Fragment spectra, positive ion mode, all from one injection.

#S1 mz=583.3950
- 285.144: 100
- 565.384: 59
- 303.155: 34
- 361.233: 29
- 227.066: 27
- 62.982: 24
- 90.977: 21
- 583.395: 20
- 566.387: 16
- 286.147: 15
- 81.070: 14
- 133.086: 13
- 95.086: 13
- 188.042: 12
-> Best formula C31H54N2O8 as [M+H]+; not identified further. RT 7.0 min.

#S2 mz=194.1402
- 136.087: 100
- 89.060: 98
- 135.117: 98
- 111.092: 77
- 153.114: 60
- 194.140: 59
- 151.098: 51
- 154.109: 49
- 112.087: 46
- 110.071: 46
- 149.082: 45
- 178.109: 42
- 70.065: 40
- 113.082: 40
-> Ion formula C9H16N5+; adduct and structure open. Another ion of the same compound would help confirm this. RT 7.5 min.

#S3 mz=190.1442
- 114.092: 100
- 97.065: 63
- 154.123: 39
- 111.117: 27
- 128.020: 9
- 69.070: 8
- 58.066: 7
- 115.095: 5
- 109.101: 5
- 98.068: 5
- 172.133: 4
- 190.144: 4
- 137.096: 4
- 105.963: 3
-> Ion formula C9H20NO3+; adduct and structure open. RT 1.5 min.

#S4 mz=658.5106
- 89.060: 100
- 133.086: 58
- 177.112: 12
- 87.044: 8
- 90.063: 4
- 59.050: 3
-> Level 3: related to the [M+NH4]+ ion of Polidocanol, CCCCCCCCCCCCOCCOCCOCCOCCOCCOCCOCCOCCOCCO, with +C3H6O (+58.0419 Da). Ion C33H72NO11+, neutral C33H68O11. The scaffold is a hypothesis. RT 6.2 min.

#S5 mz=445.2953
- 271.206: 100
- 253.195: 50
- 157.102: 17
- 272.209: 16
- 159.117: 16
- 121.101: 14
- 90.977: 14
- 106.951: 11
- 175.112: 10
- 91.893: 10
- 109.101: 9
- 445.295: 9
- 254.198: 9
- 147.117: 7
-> Ion C27H41O5+, likely [M+H]+ of C27H40O5; structure open. Class: Steroids and steroid derivatives. RT 5.6 min.

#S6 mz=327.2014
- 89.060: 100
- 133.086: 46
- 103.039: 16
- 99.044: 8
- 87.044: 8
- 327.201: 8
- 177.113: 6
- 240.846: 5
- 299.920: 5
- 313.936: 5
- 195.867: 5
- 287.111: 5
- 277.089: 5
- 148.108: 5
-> Best structure, with high confidence: heptaethylene glycol, OCCOCCOCCOCCOCCOCCOCCO (C14H30O8, [M+H]+). RT 2.2 min.
Structure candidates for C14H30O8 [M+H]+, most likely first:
  heptaethylene glycol, OCCOCCOCCOCCOCCOCCOCCO, p=0.91
  something else, p=0.09

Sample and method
Species: Homo sapiens
Acquired on: Q Exactive
Sample: material: serum
Title: U19 T1000 Serum Untargeted Metabolomics
Tags: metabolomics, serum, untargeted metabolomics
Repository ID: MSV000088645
